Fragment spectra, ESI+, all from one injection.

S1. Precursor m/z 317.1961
265.1797  31
175.0967  100 "C8H15O4+ loss of C8H14O2"
157.0860  46 "C8H13O3+ loss of C8H16O3"
139.0757  26 "C8H11O2+ loss of C8H18O4"
129.0912  32 "C7H13O2+ loss of C9H16O4"
125.0964  37 "C8H13O+ loss of C8H16O5"
121.1014  22 "C9H13+ loss of C7H16O6"
111.0806  74 "C7H11O+"
97.1014  28 "C7H13+"
97.0649  22 "C6H9O+"
95.0856  23 "C7H11+"
83.0857  91 "C6H11+"
69.0702  24 "C5H9+"
55.0547  22 "C4H7+"
Result: Likely formula C16H28O6 ([M+H]+, ion C16H29O6+). Confidence 0.91. Eluted at 251 s.

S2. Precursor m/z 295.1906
277.2161  43
277.1800  57 "C17H25O3+ loss of H2O"
259.1693  61 "C17H23O2+ loss of 2 H2O"
163.0754  100
133.1015  46 "C10H13+ loss of C7H14O4"
121.1014  60 "C9H13+ loss of C8H14O4"
119.0858  39 "C9H11+ loss of C8H16O4"
107.0856  72 "C8H11+ loss of C9H16O4"
105.0336  62
95.0856  52 "C7H11+"
93.0699  59 "C7H9+"
81.0701  66 "C6H9+"
79.0544  46 "C6H7+"
67.0546  48 "C5H7+"
Result: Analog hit: FA 18:2;O3 | [M+H-2H2O]+ | delta +1.9793 | +O -CH2. (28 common, 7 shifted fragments) That gives C17H27O4+. The link is tentative. Eluted at 253 s.

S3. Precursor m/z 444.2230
320.1857  29 "C18H26NO4+ loss of C3H8O5"
247.1174  8 "C11H19O6+ loss of C10H15NO3"
164.0790  9
163.0753  100 "C10H11O2+"
159.0652  11 "C7H11O4+"
150.0631  6
149.0598  43 "C9H9O2+"
145.0498  9 "C6H9O4+"
123.0807  4 "C8H11O+"
105.0336  24 "C7H5O+"
99.0442  7 "C5H7O2+"
93.0700  4 "C7H9+"
89.0597  10 "C4H9O2+"
59.0496  11 "C3H7O+"
Result: Ion formula C21H34NO9+; adduct and structure open. Confidence 0.98. Eluted at 254 s.

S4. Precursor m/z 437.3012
437.3016  60 "C24H41N2O5+ (precursor)"
339.2281  32 "C18H31N2O4+ loss of C6H10O"
276.1956  51 "C17H26NO2+ loss of C7H15NO3"
268.2104  15
267.2068  85 "C15H27N2O2+ loss of C9H14O3"
204.1750  100 "C14H22N+"
141.0661  40 "C6H9N2O2+"
125.0965  24 "C8H13O+"
109.1016  12 "C8H13+"
97.1013  24 "C7H13+"
93.0700  12 "C7H9+"
83.0857  12 "C6H11+"
81.0700  13 "C6H9+"
71.0858  13 "C5H11+"
Result: Ion formula probably C24H41N2O5+. Confidence 0.64. Eluted at 255 s.

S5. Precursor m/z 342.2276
342.2274  62 "C18H32NO5+ (precursor)"
307.1902  25 "C18H27O4+ loss of H2O + NH3"
298.2377  23 "C17H32NO3+ loss of CO2"
290.1831  19
289.1798  100 "C18H25O3+ loss of 2 H2O + NH3"
271.1693  47 "C18H23O2+ loss of H9NO3"
253.1587  21 "C18H21O+ loss of H11NO4"
240.2323  39 "C15H30NO+ loss of C3H2O4"
172.1332  20 "C9H18NO2+ loss of C9H14O3"
170.1176  49 "C9H16NO2+ loss of C9H16O3"
137.0964  36 "C9H13O+"
109.1013  30 "C8H13+"
95.0855  27 "C7H11+"
81.0700  19 "C6H9+"
Result: Ion formula C18H32NO5+; adduct and structure open. Confidence 0.96. Eluted at 255 s.

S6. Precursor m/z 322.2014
322.2032  36 "C18H28NO4+ (precursor)"
306.2070  30
305.1750  34 "C18H25O4+ loss of NH3"
304.1906  100 "C18H26NO3+ loss of H2O"
277.1437  36 "C16H21O4+ loss of C2H7N"
154.1228  83 "C9H16NO+ loss of C9H12O3"
141.0914  32 "C8H13O2+ loss of C10H15NO2"
139.1122  73 "C9H15O+ loss of C9H13NO3"
134.0970  32
122.0966  69
121.1016  32 "C9H13+"
109.1014  28 "C8H13+"
95.0855  56 "C7H11+"
59.0497  31 "C3H7O+"
Result: Ion formula C18H28NO4+; adduct and structure open. Confidence 1.00. Eluted at 259 s.

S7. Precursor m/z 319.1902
319.1884  13 "C19H27O4+ (precursor)"
301.1797  22 "C19H25O3+ loss of H2O"
283.1906  10
283.1692  21 "C19H23O2+ loss of 2 H2O"
203.1071  22 "C13H15O2+ loss of C6H12O2"
177.0912  12 "C11H13O2+ loss of C8H14O2"
166.0946  12
165.0912  100 "C10H13O2+ loss of C9H14O2"
159.1017  20 "C8H15O3+ loss of C11H12O"
149.0961  15 "C10H13O+ loss of C9H14O3"
141.0913  13 "C8H13O2+ loss of C11H14O2"
125.0964  13 "C8H13O+ loss of C11H14O3"
97.1012  9 "C7H13+"
95.0856  28 "C7H11+"
Result: Ion formula C19H27O4+; adduct and structure open. Confidence 1.00. Eluted at 259 s.

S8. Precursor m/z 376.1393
211.0944  7
194.0532  7
193.0500  68 "C10H9O4+ loss of C9H13NO3"
183.1018  20 "C10H15O3+ loss of C9H7NO4"
167.1067  8 "C10H15O2+"
165.0912  6 "C10H13O2+"
155.1067  15 "C9H15O2+"
150.0632  9
149.0598  100 "C9H9O2+"
149.0235  9 "C8H5O3+"
121.1014  11 "C9H13+"
105.0336  13 "C7H5O+"
95.0855  8 "C7H11+"
93.0700  6 "C7H9+"
Result: Likely formula C19H18O7 ([M+NH4]+, ion C19H22NO7+). Class: Benzene and substituted derivatives. Confidence 0.98. Eluted at 261 s.

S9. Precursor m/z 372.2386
355.2115  11 "C19H31O6+ loss of NH3"
337.2010  5 "C19H29O5+ loss of H2O + NH3"
189.1126  13 "C9H17O4+ loss of C10H17NO2"
171.1016  5 "C9H15O3+"
168.1102  10
167.1068  100 "C10H15O2+"
162.0913  4 "C10H12NO+"
149.0962  9 "C10H13O+"
125.0966  8 "C8H13O+"
121.1013  8 "C9H13+"
107.0856  51 "C8H11+"
95.0855  5 "C7H11+"
93.0699  7 "C7H9+"
90.9765  6
Result: Likely formula C19H30O6 ([M+NH4]+, ion C19H34NO6+). Confidence 0.90. Eluted at 262 s.

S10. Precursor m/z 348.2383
313.2009  17 "C17H29O5+ loss of H2O + NH3"
277.2162  25
190.1158  10
189.1125  100 "C9H17O4+ loss of C8H17NO2"
171.1016  49 "C9H15O3+ loss of C8H19NO3"
153.0912  7 "C9H13O2+ loss of C8H21NO4"
143.1069  15 "C8H15O2+"
125.0964  77 "C8H13O+"
121.1014  9 "C9H13+"
107.0856  14 "C8H11+"
97.1012  47 "C7H13+"
83.0856  15 "C6H11+"
81.0700  7 "C6H9+"
55.0547  7 "C4H7+"
Result: Likely formula C17H30O6 ([M+NH4]+, ion C17H34NO6+). Confidence 0.96. Eluted at 263 s.

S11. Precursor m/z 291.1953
291.1954  100 "C18H27O3+ (precursor)"
273.1849  26 "C18H25O2+ loss of H2O"
255.1742  11 "C18H23O+ loss of 2 H2O"
175.1120  8 "C12H15O+ loss of C6H12O2"
149.0962  10 "C10H13O+ loss of C8H14O2"
135.1171  13 "C10H15+ loss of C8H12O3"
133.1015  9 "C10H13+ loss of C8H14O3"
121.1014  26 "C9H13+ loss of C9H14O3"
107.0856  13 "C8H11+ loss of C10H16O3"
95.0855  12 "C7H11+ loss of C11H16O3"
93.0699  32 "C7H9+ loss of C11H18O3"
81.0700  16 "C6H9+"
79.0544  21 "C6H7+"
67.0546  15 "C5H7+"
Result: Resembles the [M+H-H2O]+ spectrum of FA 18:3;O (m/z 277.2162); the precursor differs by +O -H2. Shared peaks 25, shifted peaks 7. Ion formula C18H27O3+. Probably CH2 oxidized to a carbonyl; the site is not known. Treat the relationship as a lead only. Eluted at 265 s.

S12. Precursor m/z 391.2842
373.2739  22 "C24H37O3+ loss of H2O"
355.2632  25 "C24H35O2+ loss of 2 H2O"
328.2720  16
327.2682  62 "C23H35O+ loss of CH2O2 + H2O"
309.2576  20 "C23H33+ loss of CH6O4"
215.1795  40 "C16H23+ loss of C8H16O4"
161.1326  11 "C12H17+"
149.0235  100 "C8H5O3+"
147.1171  10 "C11H15+"
121.1014  17 "C9H13+"
107.0856  17 "C8H11+"
95.0856  12 "C7H11+"
71.0858  15 "C5H11+"
57.0703  12 "C4H9+"
Result: Likely formula C24H38O4 ([M+H]+, ion C24H39O4+). Confidence 0.85. Eluted at 265 s.
Candidates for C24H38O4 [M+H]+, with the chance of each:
12-Ketolithocholic acid, CC(CCC(=O)O)C1CCC2C3CCC4CC(O)CCC4(C)C3CC(=O)C12C: 30%
3beta-Hydroxy-11-oxo-5beta-cholan-24-oic Acid, CC(CCC(=O)O)C1CCC2C3CCC4CC(O)CCC4(C)C3C(=O)CC12C: 5%
7beta-Hydroxy-12-oxo-5beta-cholan-24-oic Acid, CC(CCC(=O)O)C1CCC2C3C(O)CC4CCCCC4(C)C3CC(=O)C12C: 5%
CC(CC(O)C(=O)O)C1CCC2C3CCC4CCCCC4(C)C3CC(=O)C12C: 4%
none of these: 56%

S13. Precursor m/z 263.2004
263.2006  100 "C17H27O2+ (precursor)"
163.1116  10 "C11H15O+ loss of C6H12O"
149.1327  14 "C11H17+ loss of C6H10O2"
145.1014  8 "C11H13+ loss of C6H14O2"
135.1171  62 "C10H15+ loss of C7H12O2"
122.1046  8
121.1014  84 "C9H13+ loss of C8H14O2"
109.1013  12 "C8H13+ loss of C9H14O2"
107.0856  27 "C8H11+ loss of C9H16O2"
95.0856  24 "C7H11+ loss of C10H16O2"
93.0699  31 "C7H9+ loss of C10H18O2"
81.0700  26 "C6H9+ loss of C11H18O2"
79.0544  20 "C6H7+ loss of C11H20O2"
67.0546  26 "C5H7+ loss of C12H20O2"
Result: Ion formula C17H27O2+; adduct and structure open. Confidence 1.00. Eluted at 266 s.

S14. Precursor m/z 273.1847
273.1848  100 "C18H25O2+ (precursor)"
256.2633  9
255.1740  20 "C18H23O+ loss of H2O"
159.1169  10 "C12H15+ loss of C6H10O2"
145.1015  15 "C11H13+ loss of C7H12O2"
133.1014  9 "C10H13+ loss of C8H12O2"
131.0860  18 "C10H11+ loss of C8H14O2"
129.0702  8 "C10H9+ loss of C8H16O2"
117.0700  10 "C9H9+ loss of C9H16O2"
109.1013  9 "C8H13+ loss of C10H12O2"
95.0856  13 "C7H11+ loss of C11H14O2"
93.0700  8 "C7H9+ loss of C11H16O2"
81.0700  12 "C6H9+ loss of C12H16O2"
67.0546  8 "C5H7+"
Result: Ion formula C18H25O2+; adduct and structure open. Confidence 1.00. Possibly an in-source product of S11. Eluted at 267 s.

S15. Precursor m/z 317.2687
281.2474  37 "C18H33O2+ loss of 2 H2O"
263.2370  62 "C18H31O+ loss of 3 H2O"
245.2263  51 "C18H29+ loss of H8O4"
149.1326  40 "C11H17+ loss of C7H20O4"
135.1172  47 "C10H15+ loss of C8H22O4"
121.1015  36 "C9H13+ loss of C9H24O4"
111.1169  52 "C8H15+"
109.1013  52 "C8H13+"
97.1012  100 "C7H13+"
95.0855  66 "C7H11+"
83.0856  87 "C6H11+"
81.0700  62 "C6H9+"
69.0702  82 "C5H9+"
57.0704  38 "C4H9+"
Result: Ion formula C18H37O4+; adduct and structure open. Class: Fatty Acyls. Confidence 1.00. Eluted at 268 s.

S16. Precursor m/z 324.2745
307.2476  6 "C16H35O5+ loss of NH3"
289.1798  5
191.1068  7
173.1539  13 "C10H21O2+ loss of C6H17NO3"
137.0967  3
117.0912  6 "C6H13O2+"
115.1119  13 "C7H15O+"
99.0805  3
95.0855  2
71.0858  3
60.0530  3
59.0496  100 "C3H7O+"
57.0704  10 "C4H9+"
57.0340  2
Result: Likely formula C16H34O5 ([M+NH4]+, ion C16H38NO5+). Confidence 0.98. Eluted at 268 s.
Candidates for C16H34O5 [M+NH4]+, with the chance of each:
3-[3-[3-(3-butoxypropoxy)propoxy]propoxy]propan-1-ol, CCCCOCCCOCCCOCCCOCCCO: 30%
CCCCOCC(C)OCC(C)OCC(C)OCC(C)O: 20%
2-[2-[2-(2-butoxypropoxy)propoxy]propoxy]propan-1-ol, CCCCOC(C)COC(C)COC(C)COC(C)CO: 3%
none of these: 47%

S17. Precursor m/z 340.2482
340.2485  71 "C19H34NO4+ (precursor)"
322.2374  8 "C19H32NO3+ loss of H2O"
219.0317  16
160.9895  8
147.0106  22
141.0912  14 "C8H13O2+ loss of C11H21NO2"
140.1073  100 "C8H14NO+"
133.1014  7 "C10H13+"
123.0806  27 "C8H11O+"
122.0966  25 "C8H12N+"
98.0965  59 "C6H12N+"
96.0808  15 "C6H10N+"
95.0855  23 "C7H11+"
81.0701  20 "C6H9+"
Result: Ion formula C19H34NO4+; adduct and structure open. Confidence 0.98. Eluted at 269 s.

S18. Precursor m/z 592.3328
415.2323  13 "C21H35O8+ loss of C7H15NO4"
387.2012  23 "C19H31O8+"
303.1701  20
245.1384  14 "C12H21O5+"
228.1311  12
227.1279  100 "C12H19O4+"
213.1123  14 "C11H17O4+"
199.0974  19 "C10H15O4+"
189.1123  25 "C9H17O4+"
180.1023  38 "C10H14NO2+"
171.1016  16 "C9H15O3+"
143.0706  12 "C7H11O3+"
125.0964  32 "C8H13O+"
97.1014  30 "C7H13+"
Result: Ion formula C28H50NO12+; adduct and structure open. Confidence 0.98. Eluted at 271 s.

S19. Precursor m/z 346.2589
311.2217  30 "C18H31O4+ loss of H2O + NH3"
294.2146  21
293.2111  100 "C18H29O3+ loss of 2 H2O + NH3"
276.2042  13
275.2006  54 "C18H27O2+ loss of H9NO3"
265.2162  10 "C17H29O2+ loss of CH7NO3"
257.1900  10 "C18H25O+ loss of H11NO4"
173.1175  9
153.0912  10
121.1014  11 "C9H13+"
109.1014  13 "C8H13+"
95.0855  11 "C7H11+"
81.0700  14 "C6H9+"
67.0546  9 "C5H7+"
Result: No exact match. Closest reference: alprostadil, CCCCCC(O)C=CC1C(O)CC(=O)C1CCCCCCC(=O)O ([M+NH4]+ 372.2744), shifted by -26.0157 (-C2H2). 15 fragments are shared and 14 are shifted. Ion C18H36NO5+, neutral C18H32O5. The scaffold is a hypothesis. Eluted at 271 s.

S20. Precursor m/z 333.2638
280.2354  39
279.2320  85 "C18H31O2+ loss of 3 H2O"
135.1172  38 "C10H15+ loss of C8H22O5"
127.1120  41 "C8H15O+"
123.1168  32 "C9H15+"
121.1013  39 "C9H13+"
109.1014  69 "C8H13+"
107.0857  35 "C8H11+"
95.0856  100 "C7H11+"
83.0857  49 "C6H11+"
81.0701  91 "C6H9+"
69.0703  40 "C5H9+"
67.0546  58 "C5H7+"
57.0704  71 "C4H9+"
Result: Likely formula C18H36O5 ([M+H]+, ion C18H37O5+). Class: Fatty Acyls. Confidence 0.93. Eluted at 272 s.
Candidates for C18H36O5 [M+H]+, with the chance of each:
CCCCCC(O)C(O)CC(O)CCCCCCCCC(=O)O (in silico): 5%
9,10,13-trihydroxystearic acid, CCCCCC(O)CCC(O)C(O)CCCCCCCC(=O)O: 4%
9,12,13-trihydroxyoctadecanoic acid, CCCCCC(O)C(O)CCC(O)CCCCCCCC(=O)O (in silico): 3%
none of these: 88%

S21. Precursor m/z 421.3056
404.2980  30
403.2955  100 "C24H39N2O3+ loss of H2O"
344.2584  27 "C22H34NO2+ loss of C2H7NO2"
273.1853  19 "C18H25O2+ loss of C6H16N2O2"
245.1899  26 "C17H25O+ loss of C7H16N2O3"
175.0757  19 "C11H11O2+"
163.0752  20 "C10H11O2+"
151.0755  21 "C9H11O2+"
131.1181  30 "C6H15N2O+"
114.0915  94 "C6H12NO+"
95.0855  19 "C7H11+"
81.0700  27 "C6H9+"
72.0810  24 "C4H10N+"
67.0546  23 "C5H7+"
Result: Likely formula C24H40N2O4 ([M+H]+, ion C24H41N2O4+). Confidence 0.82. Eluted at 276 s.

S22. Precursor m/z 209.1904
209.1902  100 "C14H25O+ (precursor)"
153.1275  65 "C10H17O+ loss of C4H8"
149.0598  65
135.1171  26 "C10H15+ loss of C4H10O"
125.0963  33 "C8H13O+ loss of C6H12"
121.1013  10 "C9H13+ loss of C5H12O"
109.1013  15 "C8H13+ loss of C6H12O"
107.0856  20 "C8H11+ loss of C6H14O"
105.0336  35
95.0855  35 "C7H11+ loss of C7H14O"
87.0441  11
85.1013  14 "C6H13+ loss of C8H12O"
83.0856  19 "C6H11+ loss of C8H14O"
57.0703  15 "C4H9+ loss of C10H16O"
Result: Ion formula C14H25O+; adduct and structure open. Confidence 1.00. Eluted at 279 s.
Candidates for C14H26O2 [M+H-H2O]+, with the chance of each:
2,4,7,9-Tetramethyl-5-decyne-4,7-diol, CC(C)CC(C)(O)C#CC(C)(O)CC(C)C: 30%
none of these: 70%

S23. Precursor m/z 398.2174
259.1543  7 "C13H23O5+ loss of C7H9NO2"
216.1313  9
215.1278  67 "C11H19O4+ loss of C9H13NO3"
150.0632  11
149.0599  100 "C9H9O2+"
125.0964  3
107.0857  2
106.0370  5
105.0336  67 "C7H5O+"
97.1013  3
Result: Likely formula C20H28O7 ([M+NH4]+, ion C20H32NO7+). Confidence 1.00. Eluted at 279 s.
Candidates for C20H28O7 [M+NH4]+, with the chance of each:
O=C(O)CCCCCCCC(=O)OCCOCCOC(=O)c1ccccc1 (in silico): 14%
none of these: 86%

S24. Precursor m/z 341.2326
306.2151  29
305.2110  100 "C19H29O3+ loss of 2 H2O"
288.2049  26
287.2003  77 "C19H27O2+ loss of 3 H2O"
277.2164  40
135.1171  48 "C10H15+"
133.1015  39 "C10H13+"
121.1014  57 "C9H13+"
109.1014  33 "C8H13+"
107.0857  40 "C8H11+"
95.0856  51 "C7H11+"
93.0699  44 "C7H9+"
81.0700  59 "C6H9+"
67.0545  35 "C5H7+"
Result: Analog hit: FA 18:2;O3 | [M+H-H2O]+ | delta +30.0106 | +CH2O. 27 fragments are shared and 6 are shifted. That gives C19H33O5+. The link is tentative. Eluted at 280 s.

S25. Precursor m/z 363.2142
363.2143  100 "C19H32NaO5+ (precursor)"
197.1906  8 "C13H25O+ loss of C6H7NaO4"
179.1798  7 "C13H23+ loss of C6H9NaO5"
151.0967  8 "C6H15O4+"
123.1170  8 "C9H15+"
109.1014  9 "C8H13+"
99.0441  8 "C5H7O2+"
95.0856  10 "C7H11+"
89.0598  9
83.0857  7 "C6H11+"
81.0701  9 "C6H9+"
69.0702  11 "C5H9+"
67.0547  7 "C5H7+"
57.0704  7 "C4H9+"
Result: Ion formula C19H32NaO5+; adduct and structure open. This ion alone may not settle the call. Confidence 0.93. Eluted at 280 s.

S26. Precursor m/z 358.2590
323.2215  37 "C19H31O4+ loss of H2O + NH3"
306.2146  21
305.2111  100 "C19H29O3+ loss of 2 H2O + NH3"
288.2038  13
287.2005  57 "C19H27O2+ loss of H9NO3"
277.2162  35 "C18H29O2+ loss of CH7NO3"
135.1171  25 "C10H15+"
121.1014  31 "C9H13+"
109.1014  15 "C8H13+"
107.0856  16 "C8H11+"
95.0855  21 "C7H11+"
93.0699  18 "C7H9+"
81.0701  21 "C6H9+"
67.0546  14 "C5H7+"
Result: Likely formula C19H32O5 ([M+NH4]+, ion C19H36NO5+). Confidence 0.97. Eluted at 281 s.

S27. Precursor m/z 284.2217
284.2220  100 "C16H30NO3+ (precursor)"
267.1953  5 "C16H27O3+ loss of NH3"
266.2114  25 "C16H28NO2+ loss of H2O"
257.2309  10
256.2271  57 "C15H30NO2+ loss of CO"
249.1849  7 "C16H25O2+ loss of H2O + NH3"
239.1492  7
238.2167  17 "C15H28NO+ loss of CH2O2"
201.0551  7
149.0601  8 "C9H9O2+ loss of C7H21NO"
109.1013  10 "C8H13+ loss of C8H17NO3"
95.0856  8 "C7H11+ loss of C9H19NO3"
89.0598  10
69.0703  5 "C5H9+"
Result: Ion formula C16H30NO3+; adduct and structure open. Confidence 0.96. Eluted at 282 s.

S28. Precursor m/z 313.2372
295.2267  48 "C18H31O3+ loss of H2O"
279.2318  93
277.2161  65 "C18H29O2+ loss of 2 H2O"
149.0599  51
123.1171  36 "C9H15+ loss of C9H18O4"
119.0857  36 "C9H11+ loss of C9H22O4"
109.1013  76 "C8H13+"
107.0857  40 "C8H11+"
95.0856  90 "C7H11+"
93.0700  41 "C7H9+"
83.0857  41 "C6H11+"
81.0700  100 "C6H9+"
71.0858  39 "C5H11+"
67.0546  64 "C5H7+"
Result: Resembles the [M+H-H2O]+ spectrum of FA 18:2;O (m/z 279.2319); the precursor differs by +H2O2. (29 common, 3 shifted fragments) Ion formula C18H33O4+. Suggests two hydroxyls across a double bond. The formula is firmer than the structure. Eluted at 286 s.

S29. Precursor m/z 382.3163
365.2905  3
175.1331  2
174.1573  2
173.1539  17 "C10H21O2+"
149.0598  6
139.1118  2
117.0912  8 "C6H13O2+"
115.1120  12 "C7H15O+"
84.0809  3
60.0530  4
59.0496  100 "C3H7O+"
57.0704  9 "C4H9+"
Result: Likely formula C19H40O6 ([M+NH4]+, ion C19H44NO6+). Confidence 0.97. Eluted at 288 s.
Candidates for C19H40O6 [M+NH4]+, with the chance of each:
5,8,11,14-tetramethyl-4,7,10,13,16-pentaoxaicosan-2-ol, CCCCOCC(C)OCC(C)OCC(C)OCC(C)OCC(C)O: 21%
CCCCOC(C)COC(C)COC(C)COC(C)COC(C)CO: 10%
CC(C)COC(C)COC(C)COC(C)COC(C)COC(C)CO: 6%
none of these: 63%

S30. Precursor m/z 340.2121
323.1852  40 "C18H27O5+ loss of NH3"
305.1749  50 "C18H25O4+ loss of H2O + NH3"
288.1676  17
287.1641  89 "C18H23O3+ loss of 2 H2O + NH3"
259.1693  41 "C17H23O2+ loss of CH7NO3"
222.1205  12
221.1173  100 "C13H17O3+ loss of C5H13NO2"
219.1380  20 "C14H19O2+ loss of C4H11NO3"
195.1019  13 "C11H15O3+ loss of C7H15NO2"
179.0703  18 "C10H11O3+ loss of C8H19NO2"
153.0911  18 "C9H13O2+ loss of C9H17NO3"
93.0699  13 "C7H9+"
85.0649  59 "C5H9O+"
57.0704  48 "C4H9+"
Result: Ion formula C18H30NO5+; adduct and structure open. Confidence 0.99. Eluted at 291 s.

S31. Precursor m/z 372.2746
337.2373  48 "C20H33O4+ loss of H2O + NH3"
320.2302  23
319.2268  100 "C20H31O3+ loss of 2 H2O + NH3"
302.2198  17
301.2161  73 "C20H29O2+ loss of H9NO3"
291.2316  25 "C19H31O2+ loss of CH7NO3"
135.1171  39 "C10H15+"
121.1014  31 "C9H13+"
107.0857  19 "C8H11+"
95.0856  23 "C7H11+"
93.0699  32 "C7H9+"
90.9766  21
81.0701  32 "C6H9+"
67.0546  18 "C5H7+"
Result: Likely formula C20H34O5 ([M+NH4]+, ion C20H38NO5+). Confidence 0.99. Eluted at 292 s.

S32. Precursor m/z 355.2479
337.2378  25 "C20H33O4+ loss of H2O"
320.2303  28
319.2268  100 "C20H31O3+ loss of 2 H2O"
302.2194  17
301.2162  90 "C20H29O2+ loss of 3 H2O"
291.2318  25 "C19H31O2+ loss of CH2O2 + H2O"
135.1171  37 "C10H15+"
121.1014  38 "C9H13+"
109.1012  20 "C8H13+"
107.0857  23 "C8H11+"
95.0856  30 "C7H11+"
93.0700  22 "C7H9+"
81.0700  34 "C6H9+"
67.0546  20 "C5H7+"
Result: Likely formula C20H34O5 ([M+H]+, ion C20H35O5+). Confidence 0.79. Eluted at 292 s.

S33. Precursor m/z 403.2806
385.2700  18 "C20H37N2O5+ loss of H2O"
367.2597  9 "C20H35N2O4+ loss of 2 H2O"
298.2375  31 "C17H32NO3+ loss of C3H7NO3"
270.2432  10 "C16H32NO2+ loss of C4H7NO4"
252.2320  15 "C16H30NO+ loss of C4H9NO5"
223.2055  26 "C15H27O+ loss of C5H12N2O5"
207.0656  29 "C11H11O4+ loss of C9H28N2O2"
163.0758  32 "C10H11O2+"
149.0232  12 "C8H5O3+"
145.0610  100 "C5H9N2O3+"
116.0344  13 "C4H6NO3+"
106.0500  55 "C3H8NO3+"
105.0336  12 "C7H5O+"
60.0449  18 "C2H6NO+"
Result: Likely formula C20H38N2O6 ([M+H]+, ion C20H39N2O6+). Confidence 0.97. Eluted at 293 s.
Candidates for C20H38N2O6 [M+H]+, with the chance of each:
CC(C)CCCCCCCCCC(O)CC(=O)NCC(=O)NC(CO)C(=O)O (in silico): 12%
CCCCCCCCCCCCC(O)CC(=O)NCC(=O)NC(CO)C(=O)O (in silico): 6%
none of these: 82%

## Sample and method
Species: Homo sapiens
MS platform: Q Exactive
Study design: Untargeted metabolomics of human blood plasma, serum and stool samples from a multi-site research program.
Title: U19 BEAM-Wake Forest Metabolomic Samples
